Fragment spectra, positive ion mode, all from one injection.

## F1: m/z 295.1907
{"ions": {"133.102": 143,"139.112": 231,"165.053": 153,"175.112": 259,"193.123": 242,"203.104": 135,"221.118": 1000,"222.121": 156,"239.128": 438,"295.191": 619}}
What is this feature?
The ion is C17H27O4+. RT 6.6 min.
Assigned peaks: 295.191 C17H27O4+ precursor; 239.128 C13H19O4+; 221.118 C13H17O3+; 193.123 C12H17O2+; 175.112 C12H15O+; 139.112 C9H15O+; 133.102 C10H13+

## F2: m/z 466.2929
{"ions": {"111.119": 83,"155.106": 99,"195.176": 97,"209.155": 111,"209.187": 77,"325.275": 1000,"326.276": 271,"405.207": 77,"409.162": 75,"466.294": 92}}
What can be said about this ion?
Level 3: LPE 17:1 | C22H44NO7P | [M+H]+. The chain is known only by its carbons and double bonds. RT 7.3 min.
Assigned peaks: 466.294 C22H45NO7P+ precursor; 325.275 C20H37O3+; 209.155 C13H21O2+; 195.176 C13H23O+; 155.106 C9H15O2+

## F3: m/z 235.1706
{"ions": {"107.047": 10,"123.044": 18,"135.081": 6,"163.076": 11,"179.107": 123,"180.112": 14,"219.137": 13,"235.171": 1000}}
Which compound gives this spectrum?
[M+H]+ of C15H22O2: 3,5-Ditert-butyl-4-hydroxybenzaldehyde, CC(C)(C)c1cc(C=O)cc(C(C)(C)C)c1O. RT 7.5 min.
Structure candidates for C15H22O2 [M+H]+, most likely first: 3,5-Ditert-butyl-4-hydroxybenzaldehyde, CC(C)(C)c1cc(C=O)cc(C(C)(C)C)c1O: 0.90; 3,5-Di-tert-butylsalicylaldehyde, CC(C)(C)c1cc(C=O)c(O)c(C(C)(C)C)c1: 0.05; other: 0.05
Assigned peaks: 235.171 C15H23O2+ precursor; 179.107 C11H15O2+; 163.076 C10H11O2+; 135.081 C9H11O+; 123.044 C7H7O2+

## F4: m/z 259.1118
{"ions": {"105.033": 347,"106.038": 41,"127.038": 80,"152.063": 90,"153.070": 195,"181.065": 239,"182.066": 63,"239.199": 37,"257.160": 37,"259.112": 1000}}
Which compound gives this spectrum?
Likely formula C19H14O ([M+H]+, ion C19H15O+). Class: Benzene and substituted derivatives. RT 7.9 min.
Structure candidates for C19H14O [M+H]+, most likely first: O=C(c1ccccc1)c1ccc(-c2ccccc2)cc1: 0.42; O=C(c1ccccc1)c1ccc2c3c(cccc13)CC2: 0.03; other: 0.55
Assigned peaks: 259.112 C19H15O+ precursor; 181.065 C13H9O+; 153.070 C12H9+; 105.033 C7H5O+

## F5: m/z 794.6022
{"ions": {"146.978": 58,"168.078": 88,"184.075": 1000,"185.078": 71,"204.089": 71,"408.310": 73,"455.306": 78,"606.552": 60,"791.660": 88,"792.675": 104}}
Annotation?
Likely formula C46H84NO7P ([M+H]+, ion C46H85NO7P+). Class: Glycerophospholipids. RT 9.6 min.
Assigned peaks: 408.310 C24H42NO4+; 168.078 C5H15NO3P+

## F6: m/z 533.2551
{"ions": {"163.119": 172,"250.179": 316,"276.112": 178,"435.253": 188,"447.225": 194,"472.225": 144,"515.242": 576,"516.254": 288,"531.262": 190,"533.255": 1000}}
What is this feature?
Formula C26H29FN10O2 ([M+H]+), rings plus double bonds: 17. No structure assigned. RT 9.6 min.
Assigned peaks: 533.255 C26H30FN10O2+ precursor; 515.242 C26H28FN10O+; 447.225 C23H27N8O2+; 163.119 C5H15N4O2+

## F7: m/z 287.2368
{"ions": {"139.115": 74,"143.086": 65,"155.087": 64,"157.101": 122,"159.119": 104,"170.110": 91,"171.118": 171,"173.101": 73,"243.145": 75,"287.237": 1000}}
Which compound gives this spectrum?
The ion is C20H31O+. RT 10.0 min.
Assigned peaks: 287.237 C20H31O+ precursor; 171.118 C13H15+; 157.101 C12H13+; 155.087 C12H11+; 143.086 C11H11+

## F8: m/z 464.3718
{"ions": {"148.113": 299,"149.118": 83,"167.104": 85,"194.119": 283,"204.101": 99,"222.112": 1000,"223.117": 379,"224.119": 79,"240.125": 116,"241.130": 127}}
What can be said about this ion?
The ion is C28H50NO4+. Class: Fatty Acyls. RT 10.5 min.
Assigned peaks: 240.125 C12H18NO4+; 222.112 C12H16NO3+; 204.101 C12H14NO2+; 194.119 C11H16NO2+; 148.113 C10H14N+

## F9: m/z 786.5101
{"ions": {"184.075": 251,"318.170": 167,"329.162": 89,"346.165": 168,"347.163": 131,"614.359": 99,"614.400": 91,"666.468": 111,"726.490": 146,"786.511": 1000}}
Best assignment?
Formula only (level 4): ion C45H73NO8P+; adduct uncertain. RT 10.9 min.
Assigned peaks: 786.511 C45H73NO8P+ precursor; 726.490 C43H69NO6P+; 666.468 C41H65NO4P+; 614.400 C36H57NO5P+; 614.359 C35H53NO6P+; 184.075 C12H10NO+

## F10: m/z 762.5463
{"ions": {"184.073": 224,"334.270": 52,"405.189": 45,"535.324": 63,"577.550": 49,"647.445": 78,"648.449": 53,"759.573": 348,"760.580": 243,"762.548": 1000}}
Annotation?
ether phosphatidylcholine; PC O-36:7; C44H76NO7P; [M+H]+. RT 11.0 min.
Assigned peaks: 762.548 C44H77NO7P+ precursor; 647.445 C38H64O6P+; 184.073 C5H15NO4P+

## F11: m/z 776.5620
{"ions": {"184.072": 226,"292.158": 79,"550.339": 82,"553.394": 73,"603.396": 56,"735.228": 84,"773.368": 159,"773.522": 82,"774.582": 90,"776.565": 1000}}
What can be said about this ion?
The ion is best explained as C45H79NO7P+. RT 11.4 min.
Assigned peaks: 776.565 C45H79NO7P+ precursor; 184.072 C5H15NO4P+

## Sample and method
Organism: Tunicata
Acquired on: Bruker Maxis qTOF
Study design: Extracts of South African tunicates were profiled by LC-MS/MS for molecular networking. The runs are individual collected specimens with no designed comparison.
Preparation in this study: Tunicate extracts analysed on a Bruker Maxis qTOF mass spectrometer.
Material: tunicate extract
Setting: South Africa marine collection
Method: Bruker Maxis qTOF
Project: South African Tunicate Collection
